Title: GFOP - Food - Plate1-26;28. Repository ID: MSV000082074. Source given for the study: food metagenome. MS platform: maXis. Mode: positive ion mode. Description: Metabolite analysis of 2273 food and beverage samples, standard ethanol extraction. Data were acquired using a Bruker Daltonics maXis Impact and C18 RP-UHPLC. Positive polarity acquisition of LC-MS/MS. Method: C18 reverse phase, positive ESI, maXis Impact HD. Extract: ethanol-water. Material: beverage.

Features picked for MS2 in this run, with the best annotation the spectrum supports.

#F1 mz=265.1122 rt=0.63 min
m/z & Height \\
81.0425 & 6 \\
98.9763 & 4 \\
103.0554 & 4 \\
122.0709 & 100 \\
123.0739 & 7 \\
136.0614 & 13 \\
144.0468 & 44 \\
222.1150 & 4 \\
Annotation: The ion is C12H17N4OS+. Likely class: Diazines.
Peak assignments: 122.0709 C6H8N3+ (loss of C6H9NOS); 144.0468 C6H10NOS+ (loss of C6H7N3)

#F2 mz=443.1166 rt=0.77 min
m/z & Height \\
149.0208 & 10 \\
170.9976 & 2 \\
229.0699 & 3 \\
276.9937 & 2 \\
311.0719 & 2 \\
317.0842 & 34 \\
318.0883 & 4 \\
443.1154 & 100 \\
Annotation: C17H24O12, [M+Na]+, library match (level 2). SMILES Cc1occc(=O)c1OC1OC(COC2OCC(O)(CO)C2O)C(O)C(O)C1O Stereochemistry is not determined. (Organooxygen compounds).
Peak assignments: 149.0208 C6H6NaO3+; 229.0699 C10H13O6+; 311.0719 C12H16NaO8+ (loss of C5H8O4); 443.1154 C17H24NaO12+ precursor

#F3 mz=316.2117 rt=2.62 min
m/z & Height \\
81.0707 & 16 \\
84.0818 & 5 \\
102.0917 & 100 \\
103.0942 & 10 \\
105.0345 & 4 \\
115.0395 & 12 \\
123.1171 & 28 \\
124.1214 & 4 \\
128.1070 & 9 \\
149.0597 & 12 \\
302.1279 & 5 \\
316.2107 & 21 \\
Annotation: Likely formula C16H29NO5 ([M+H]+, ion C16H30NO5+).
Peak assignments: 81.0707 C6H9+; 84.0818 C5H10N+; 102.0917 C5H12NO+; 105.0345 C7H5O+; 115.0395 C5H7O3+; 123.1171 C9H15+ (loss of C7H15NO5); 128.1070 C7H14NO+ (loss of C9H16O4); 149.0597 C9H9O2+ (loss of C7H21NO3); 316.2107 C16H30NO5+ precursor
Possible structures for C16H29NO5 [M+H]+ (probability): COC(=O)CCC(=O)OCCN1C(C)(C)CC(O)CC1(C)C 11%; CC1(C)CC(OC(=O)CCCC(=O)O)CC(C)(C)N1CCO (in silico) 3%; COC(=O)CCC(=O)OC1CC(C)(C)N(CCO)C(C)(C)C1 (in silico) 3%; not listed 83%

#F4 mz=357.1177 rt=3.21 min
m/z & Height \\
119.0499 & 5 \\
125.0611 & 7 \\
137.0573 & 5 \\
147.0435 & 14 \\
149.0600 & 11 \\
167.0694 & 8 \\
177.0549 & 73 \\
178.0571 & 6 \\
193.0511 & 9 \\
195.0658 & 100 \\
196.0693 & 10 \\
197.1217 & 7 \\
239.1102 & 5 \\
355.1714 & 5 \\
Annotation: [M+H]+ of C16H20O9. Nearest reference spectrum Gentiopicroside, C=CC1C2=CCOC(=O)C2=COC1OC1OC(CO)C(O)C(O)C1O; the fit is partial, so an isomer is as likely. Compound class: Organooxygen compounds.
Peak assignments: 149.0600 C9H9O2+; 177.0549 C10H9O3+ (loss of C6H12O6); 195.0658 C10H11O4+ (loss of C6H10O5)

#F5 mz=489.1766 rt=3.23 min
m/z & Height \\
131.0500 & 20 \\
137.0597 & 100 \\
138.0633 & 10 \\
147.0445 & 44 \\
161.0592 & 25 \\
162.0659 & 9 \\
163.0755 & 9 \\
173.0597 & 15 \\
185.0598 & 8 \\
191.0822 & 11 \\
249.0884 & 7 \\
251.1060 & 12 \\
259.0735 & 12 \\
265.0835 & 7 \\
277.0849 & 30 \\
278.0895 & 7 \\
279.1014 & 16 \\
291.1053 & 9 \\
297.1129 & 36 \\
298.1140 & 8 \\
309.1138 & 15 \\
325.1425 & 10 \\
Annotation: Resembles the [M+H-H2O]+ spectrum of Dehydrodiconiferyl alcohol 4-O-beta-D-glucopyranoside (COc1cc(C2Oc3c(OC)cc(C=CCO)cc3C2CO)ccc1OC1OC(CO)C(O)C(O)C1O, m/z 503.1912); the precursor differs by -CH2. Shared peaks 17, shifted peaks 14. Ion formula C25H29O10+. The formula is firmer than the structure.
Peak assignments: 131.0500 C9H7O+; 137.0597 C8H9O2+; 147.0445 C9H7O2+; 161.0592 C10H9O2+; 173.0597 C11H9O2+; 185.0598 C12H9O2+; 251.1060 C17H15O2+; 259.0735 C18H11O2+; 277.0849 C18H13O3+; 279.1014 C18H15O3+; 291.1053 C12H19O8+ (loss of C13H10O2); 297.1129 C18H17O4+ (loss of C7H12O6); 309.1138 C19H17O4+ (loss of C6H12O6)

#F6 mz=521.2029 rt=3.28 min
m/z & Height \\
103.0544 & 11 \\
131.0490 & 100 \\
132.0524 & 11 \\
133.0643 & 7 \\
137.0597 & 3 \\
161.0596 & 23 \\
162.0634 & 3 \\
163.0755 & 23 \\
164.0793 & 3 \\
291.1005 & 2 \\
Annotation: The ion is C26H33O11+.
Peak assignments: 103.0544 C8H7+; 131.0490 C9H7O+; 133.0643 C9H9O+; 161.0596 C10H9O2+; 163.0755 C10H11O2+

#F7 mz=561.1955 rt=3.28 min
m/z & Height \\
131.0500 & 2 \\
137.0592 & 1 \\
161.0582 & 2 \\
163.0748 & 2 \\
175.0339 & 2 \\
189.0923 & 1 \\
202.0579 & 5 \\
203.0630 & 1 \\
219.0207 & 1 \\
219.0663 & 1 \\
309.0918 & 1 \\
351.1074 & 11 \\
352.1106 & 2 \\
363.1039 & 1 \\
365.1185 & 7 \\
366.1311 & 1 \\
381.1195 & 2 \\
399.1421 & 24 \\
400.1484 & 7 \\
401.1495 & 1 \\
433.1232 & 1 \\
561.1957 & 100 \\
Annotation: Likely formula C26H34O12 ([M+Na]+, ion C26H34NaO12+). Likely class: Lignan glycosides.
Peak assignments: 131.0500 C9H7O+; 161.0582 C8H10NaO2+; 163.0748 C10H11O2+; 219.0663 C12H11O4+; 351.1074 C17H19O8+; 363.1039 C16H20NaO8+ (loss of C10H14O4); 365.1185 C16H22NaO8+ (loss of C10H12O4); 381.1195 C18H21O9+ (loss of C8H13NaO3); 399.1421 C20H24NaO7+ (loss of C6H10O5); 561.1957 C26H34NaO12+ precursor
Possible structures for C26H34O12 [M+Na]+ (probability): Citrusin A, COc1cc(C=CCO)ccc1OC(CO)C(O)c1ccc(OC2OC(CO)C(O)C(O)C2O)c(OC)c1 45%; COc1cc(C(O)C(COC2OC(CO)C(O)C(O)C2O)Oc2ccc(C=CCO)cc2OC)ccc1O 4%; COc1ccc(C=CCO)cc1OC(CO)C(O)c1ccc(OC2OC(CO)C(O)C(O)C2O)c(OC)c1 3%; not listed 48%

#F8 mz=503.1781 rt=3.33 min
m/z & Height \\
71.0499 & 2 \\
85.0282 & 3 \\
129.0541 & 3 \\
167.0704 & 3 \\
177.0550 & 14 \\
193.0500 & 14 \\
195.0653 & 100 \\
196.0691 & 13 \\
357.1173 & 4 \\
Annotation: Likely formula C22H30O13 ([M+H]+, ion C22H31O13+).
Peak assignments: 177.0550 C10H9O3+; 193.0500 C10H9O4+; 195.0653 C10H11O4+
Possible structures for C22H30O13 [M+H]+ (probability): C=CC1C2=CCOC(=O)C2=COC1OC1OC(COC2OC(C)C(O)C(O)C2O)C(O)C(O)C1O (in silico) 20%; Clemomandshuricoside B, COc1cc(C=CC(=O)OC2OC(COC3OC(C)C(O)C(O)C3O)C(O)C(O)C2O)ccc1O 5%; not listed 75%

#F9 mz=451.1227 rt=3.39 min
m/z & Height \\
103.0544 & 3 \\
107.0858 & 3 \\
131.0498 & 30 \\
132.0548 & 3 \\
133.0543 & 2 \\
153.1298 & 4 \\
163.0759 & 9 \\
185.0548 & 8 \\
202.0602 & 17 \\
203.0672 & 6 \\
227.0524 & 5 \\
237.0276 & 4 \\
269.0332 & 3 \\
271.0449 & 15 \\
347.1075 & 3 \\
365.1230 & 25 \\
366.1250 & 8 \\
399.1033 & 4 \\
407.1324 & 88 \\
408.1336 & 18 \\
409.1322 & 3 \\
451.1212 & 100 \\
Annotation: Likely formula C19H24O11 ([M+Na]+, ion C19H24NaO11+).
Peak assignments: 131.0498 C9H7O+; 163.0759 C10H11O2+; 202.0602 C10H11NaO3+•; 203.0672 C10H12NaO3+; 227.0524 C8H12NaO6+; 271.0449 C11H11O8+ (loss of C8H13NaO3); 407.1324 C18H24NaO9+ (loss of CO2); 451.1212 C19H24NaO11+ precursor
Possible structures for C19H24O11 [M+Na]+ (probability): COc1cc(C=CCO)ccc1OC1OC(COC(=O)CC(=O)O)C(O)C(O)C1O (in silico) 19%; not listed 81%

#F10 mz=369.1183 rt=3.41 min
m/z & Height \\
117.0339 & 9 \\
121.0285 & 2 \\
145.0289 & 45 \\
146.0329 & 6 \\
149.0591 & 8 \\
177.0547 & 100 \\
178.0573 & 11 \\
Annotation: 3-O-Feruloylquinic acid, COc1cc(C=CC(=O)OC2CC(O)(C(=O)O)CC(O)C2O)ccc1O or a close isomer (C17H20O9, [M+H]+).
Peak assignments: 117.0339 C8H5O+; 145.0289 C9H5O2+; 149.0591 C9H9O2+; 177.0547 C10H9O3+ (loss of C7H12O6)
Possible structures for C17H20O9 [M+H]+ (probability): 3-O-Feruloylquinic acid, COc1cc(C=CC(=O)OC2CC(O)(C(=O)O)CC(O)C2O)ccc1O 34%; COc1ccc(C=CC(=O)OC2CC(O)(C(=O)O)CC(O)C2O)cc1O 8%; 4-Feruloylquinic acid, COc1cc(C=CC(=O)OC2C(O)CC(O)(C(=O)O)CC2O)ccc1O 4%; not listed 54%

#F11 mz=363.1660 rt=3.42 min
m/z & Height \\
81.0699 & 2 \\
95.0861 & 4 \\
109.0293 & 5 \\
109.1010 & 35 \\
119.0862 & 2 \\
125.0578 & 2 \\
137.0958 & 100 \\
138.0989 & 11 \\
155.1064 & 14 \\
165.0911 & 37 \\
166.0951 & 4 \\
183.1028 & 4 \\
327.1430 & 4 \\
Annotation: The ion is C16H27O9+.
Peak assignments: 95.0861 C7H11+; 109.0293 C6H5O2+; 109.1010 C8H13+; 137.0958 C9H13O+; 155.1064 C9H15O2+; 165.0911 C10H13O2+ (loss of C6H14O7); 327.1430 C16H23O7+ (loss of 2 H2O)

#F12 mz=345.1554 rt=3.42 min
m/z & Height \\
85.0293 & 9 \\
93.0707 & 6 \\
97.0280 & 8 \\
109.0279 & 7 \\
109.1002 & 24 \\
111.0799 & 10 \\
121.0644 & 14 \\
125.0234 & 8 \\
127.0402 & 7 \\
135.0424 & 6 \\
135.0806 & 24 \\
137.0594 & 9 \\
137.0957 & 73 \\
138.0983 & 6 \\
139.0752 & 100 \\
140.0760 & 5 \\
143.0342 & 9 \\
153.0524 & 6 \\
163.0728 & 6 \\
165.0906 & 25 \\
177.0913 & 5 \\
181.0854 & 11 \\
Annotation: The ion is C16H25O8+.
Peak assignments: 85.0293 C4H5O2+; 93.0707 C7H9+; 97.0280 C5H5O2+; 109.0279 C6H5O2+; 109.1002 C8H13+; 111.0799 C7H11O+; 121.0644 C8H9O+; 125.0234 C6H5O3+; 135.0806 C9H11O+; 137.0594 C8H9O2+; 137.0957 C9H13O+; 139.0752 C8H11O2+; 143.0342 C6H7O4+; 165.0906 C10H13O2+ (loss of C6H12O6); 177.0913 C11H13O2+ (loss of C5H12O6); 181.0854 C10H13O3+ (loss of C6H12O5)

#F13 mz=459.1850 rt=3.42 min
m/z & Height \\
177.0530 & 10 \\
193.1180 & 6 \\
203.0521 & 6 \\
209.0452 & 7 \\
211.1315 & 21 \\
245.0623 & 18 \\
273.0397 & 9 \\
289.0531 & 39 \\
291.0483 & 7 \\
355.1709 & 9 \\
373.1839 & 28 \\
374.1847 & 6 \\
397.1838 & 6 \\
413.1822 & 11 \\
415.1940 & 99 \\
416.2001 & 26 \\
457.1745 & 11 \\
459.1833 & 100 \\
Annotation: Likely formula C19H32O11 ([M+Na]+, ion C19H32NaO11+).
Peak assignments: 177.0530 C8H10NaO3+; 203.0521 C6H12NaO6+; 209.0452 C10H9O5+; 245.0623 C8H14NaO7+; 355.1709 C16H28NaO7+ (loss of C3H4O4); 373.1839 C16H30NaO8+ (loss of C3H2O3); 397.1838 C18H30NaO8+ (loss of CH2O3); 415.1940 C18H32NaO9+ (loss of CO2); 459.1833 C19H32NaO11+ precursor

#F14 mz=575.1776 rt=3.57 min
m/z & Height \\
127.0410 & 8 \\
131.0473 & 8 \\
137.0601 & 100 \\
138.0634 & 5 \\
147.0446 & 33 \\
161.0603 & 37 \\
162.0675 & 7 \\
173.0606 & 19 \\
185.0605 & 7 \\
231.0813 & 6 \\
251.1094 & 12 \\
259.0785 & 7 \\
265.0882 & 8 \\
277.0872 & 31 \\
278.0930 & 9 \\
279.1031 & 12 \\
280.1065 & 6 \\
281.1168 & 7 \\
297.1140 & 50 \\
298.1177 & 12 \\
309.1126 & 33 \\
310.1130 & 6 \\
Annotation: The ion is C28H31O13+.
Peak assignments: 137.0601 C8H9O2+; 147.0446 C9H7O2+; 161.0603 C10H9O2+; 173.0606 C11H9O2+; 185.0605 C12H9O2+; 231.0813 C17H11O+; 277.0872 C18H13O3+; 279.1031 C18H15O3+; 281.1168 C18H17O3+; 297.1140 C18H17O4+; 309.1126 C19H17O4+

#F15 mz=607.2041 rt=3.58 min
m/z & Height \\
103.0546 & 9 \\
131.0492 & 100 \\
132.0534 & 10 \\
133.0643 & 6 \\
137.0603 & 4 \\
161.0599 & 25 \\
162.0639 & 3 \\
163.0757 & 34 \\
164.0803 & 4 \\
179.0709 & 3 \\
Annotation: The ion is C29H35O14+.
Peak assignments: 103.0546 C8H7+; 131.0492 C9H7O+; 133.0643 C9H9O+; 161.0599 C10H9O2+; 163.0757 C10H11O2+

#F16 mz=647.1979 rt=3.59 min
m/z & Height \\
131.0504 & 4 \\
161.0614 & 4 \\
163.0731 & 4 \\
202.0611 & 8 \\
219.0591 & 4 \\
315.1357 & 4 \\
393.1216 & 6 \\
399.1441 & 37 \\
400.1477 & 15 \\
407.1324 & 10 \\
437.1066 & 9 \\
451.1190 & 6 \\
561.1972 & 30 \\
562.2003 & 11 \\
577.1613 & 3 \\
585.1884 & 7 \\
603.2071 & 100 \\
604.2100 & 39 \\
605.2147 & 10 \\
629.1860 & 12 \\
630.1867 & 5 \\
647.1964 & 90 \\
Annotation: Likely formula C29H36O15 ([M+Na]+, ion C29H36NaO15+).
Peak assignments: 163.0731 C8H12NaO2+; 393.1216 C12H25O14+; 451.1190 C19H24NaO11+ (loss of C10H12O4); 603.2071 C28H36NaO13+ (loss of CO2); 629.1860 C29H34NaO14+ (loss of H2O); 647.1964 C29H36NaO15+ precursor
Possible structures for C29H36O15 [M+Na]+ (probability): COc1cc(C=CCO)ccc1OC(CO)C(O)c1ccc(OC2OC(COC(=O)CC(=O)O)C(O)C(O)C2O)c(OC)c1 (in silico) 14%; not listed 86%

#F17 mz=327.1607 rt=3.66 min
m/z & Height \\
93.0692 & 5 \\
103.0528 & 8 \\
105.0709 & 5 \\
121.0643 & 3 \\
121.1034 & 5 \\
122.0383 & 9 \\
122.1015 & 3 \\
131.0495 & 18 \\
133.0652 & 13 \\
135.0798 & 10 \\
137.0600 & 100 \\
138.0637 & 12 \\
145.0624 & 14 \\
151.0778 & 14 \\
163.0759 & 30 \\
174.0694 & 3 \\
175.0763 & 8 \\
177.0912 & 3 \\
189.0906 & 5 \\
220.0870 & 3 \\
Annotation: The ion is C20H23O4+.
Peak assignments: 93.0692 C7H9+; 105.0709 C8H9+; 131.0495 C9H7O+ (loss of C11H16O3); 133.0652 C9H9O+ (loss of C11H14O3); 135.0798 C9H11O+ (loss of C11H12O3); 137.0600 C8H9O2+ (loss of C12H14O2); 163.0759 C10H11O2+ (loss of C10H12O2); 175.0763 C11H11O2+ (loss of C9H12O2); 189.0906 C12H13O2+ (loss of C8H10O2)

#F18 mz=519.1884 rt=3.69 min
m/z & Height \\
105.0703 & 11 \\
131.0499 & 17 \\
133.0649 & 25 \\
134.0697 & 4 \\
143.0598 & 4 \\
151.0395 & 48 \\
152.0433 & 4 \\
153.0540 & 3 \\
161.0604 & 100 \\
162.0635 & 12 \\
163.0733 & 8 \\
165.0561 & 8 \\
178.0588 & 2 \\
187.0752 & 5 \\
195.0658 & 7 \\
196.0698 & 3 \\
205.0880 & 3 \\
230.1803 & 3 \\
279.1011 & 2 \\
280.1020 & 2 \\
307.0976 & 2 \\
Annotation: The ion is C26H31O11+.
Peak assignments: 105.0703 C8H9+; 131.0499 C9H7O+; 133.0649 C9H9O+; 151.0395 C8H7O3+; 161.0604 C10H9O2+; 187.0752 C12H11O2+; 195.0658 C10H11O4+

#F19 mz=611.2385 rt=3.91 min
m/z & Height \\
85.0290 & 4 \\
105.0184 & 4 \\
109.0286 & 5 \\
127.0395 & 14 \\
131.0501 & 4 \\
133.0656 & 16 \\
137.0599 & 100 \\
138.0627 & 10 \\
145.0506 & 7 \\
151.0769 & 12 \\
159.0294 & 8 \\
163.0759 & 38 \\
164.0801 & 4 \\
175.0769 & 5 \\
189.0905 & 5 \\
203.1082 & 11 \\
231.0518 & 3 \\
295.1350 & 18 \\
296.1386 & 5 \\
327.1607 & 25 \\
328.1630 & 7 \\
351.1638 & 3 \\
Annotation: Likely formula C29H38O14 ([M+H]+, ion C29H39O14+).
Peak assignments: 109.0286 C6H5O2+; 127.0395 C6H7O3+; 131.0501 C9H7O+; 133.0656 C9H9O+; 137.0599 C8H9O2+; 159.0294 C6H7O5+; 163.0759 C10H11O2+; 189.0905 C12H13O2+; 327.1607 C20H23O4+
Possible structures for C29H38O14 [M+H]+ (probability): COc1cc(CC(CO)C(COC2OC(COC(=O)CC(=O)O)C(O)C(O)C2O)Cc2ccc(O)c(OC)c2)ccc1O (in silico) 18%; not listed 82%

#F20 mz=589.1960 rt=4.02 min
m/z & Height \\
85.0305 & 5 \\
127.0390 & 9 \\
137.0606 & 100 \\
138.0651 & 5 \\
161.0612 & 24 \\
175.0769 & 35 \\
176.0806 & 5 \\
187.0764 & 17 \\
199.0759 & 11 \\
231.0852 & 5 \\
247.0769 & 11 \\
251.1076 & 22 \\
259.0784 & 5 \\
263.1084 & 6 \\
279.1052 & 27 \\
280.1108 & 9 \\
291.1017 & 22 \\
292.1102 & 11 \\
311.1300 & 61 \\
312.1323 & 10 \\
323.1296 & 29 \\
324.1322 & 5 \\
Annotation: The ion is C29H33O13+.
Peak assignments: 127.0390 C6H7O3+; 137.0606 C8H9O2+; 187.0764 C12H11O2+; 199.0759 C13H11O2+; 231.0852 C10H15O6+; 247.0769 C17H11O2+; 251.1076 C17H15O2+; 263.1084 C18H15O2+; 279.1052 C11H19O8+; 291.1017 C19H15O3+; 292.1102 C19H16O3+•; 323.1296 C20H19O4+

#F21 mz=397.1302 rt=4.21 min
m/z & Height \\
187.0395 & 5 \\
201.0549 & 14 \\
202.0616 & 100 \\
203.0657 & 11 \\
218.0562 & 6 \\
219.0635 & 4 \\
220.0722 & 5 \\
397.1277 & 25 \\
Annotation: Likely formula C20H22O7 ([M+Na]+, ion C20H22NaO7+).
Peak assignments: 187.0395 C11H7O3+; 201.0549 C12H9O3+ (loss of C8H13NaO4); 202.0616 C12H10O3+•; 397.1277 C20H22NaO7+ precursor
Possible structures for C20H22O7 [M+Na]+ (probability): COc1cc(C(=O)C(CO)Oc2ccc(C=CCO)cc2OC)ccc1O (in silico) 20%; not listed 80%

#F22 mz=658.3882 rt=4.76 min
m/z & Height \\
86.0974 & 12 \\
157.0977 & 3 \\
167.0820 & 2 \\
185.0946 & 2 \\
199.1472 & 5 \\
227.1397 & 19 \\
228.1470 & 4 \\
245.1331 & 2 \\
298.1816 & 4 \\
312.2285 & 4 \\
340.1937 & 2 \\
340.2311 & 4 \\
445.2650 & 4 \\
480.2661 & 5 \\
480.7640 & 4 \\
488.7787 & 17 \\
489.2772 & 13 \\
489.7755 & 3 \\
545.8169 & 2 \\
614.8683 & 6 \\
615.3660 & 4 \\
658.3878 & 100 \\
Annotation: Unassigned.

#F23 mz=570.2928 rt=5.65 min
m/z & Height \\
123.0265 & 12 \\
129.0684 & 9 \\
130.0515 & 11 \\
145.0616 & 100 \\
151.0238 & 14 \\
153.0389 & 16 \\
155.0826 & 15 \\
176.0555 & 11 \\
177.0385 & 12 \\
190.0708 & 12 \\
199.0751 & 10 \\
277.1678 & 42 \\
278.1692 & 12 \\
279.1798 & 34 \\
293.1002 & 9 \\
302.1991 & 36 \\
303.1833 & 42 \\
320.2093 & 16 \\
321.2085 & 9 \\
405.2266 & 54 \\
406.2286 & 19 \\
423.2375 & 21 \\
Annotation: No confident match or formula.

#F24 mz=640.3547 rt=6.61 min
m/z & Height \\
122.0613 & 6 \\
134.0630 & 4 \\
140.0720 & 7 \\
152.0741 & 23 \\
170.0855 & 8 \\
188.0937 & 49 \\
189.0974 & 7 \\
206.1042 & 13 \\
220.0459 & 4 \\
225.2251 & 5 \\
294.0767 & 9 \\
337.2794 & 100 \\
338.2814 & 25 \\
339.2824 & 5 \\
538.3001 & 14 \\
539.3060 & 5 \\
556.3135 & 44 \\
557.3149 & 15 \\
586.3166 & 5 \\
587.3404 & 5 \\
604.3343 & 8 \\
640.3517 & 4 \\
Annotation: Unknown.

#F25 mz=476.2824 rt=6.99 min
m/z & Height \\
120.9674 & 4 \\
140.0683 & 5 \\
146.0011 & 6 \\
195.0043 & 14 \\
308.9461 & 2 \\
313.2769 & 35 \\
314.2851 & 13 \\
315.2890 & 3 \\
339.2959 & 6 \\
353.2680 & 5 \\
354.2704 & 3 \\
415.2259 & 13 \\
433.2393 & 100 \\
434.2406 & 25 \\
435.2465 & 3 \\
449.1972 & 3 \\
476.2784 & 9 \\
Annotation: Not annotated.
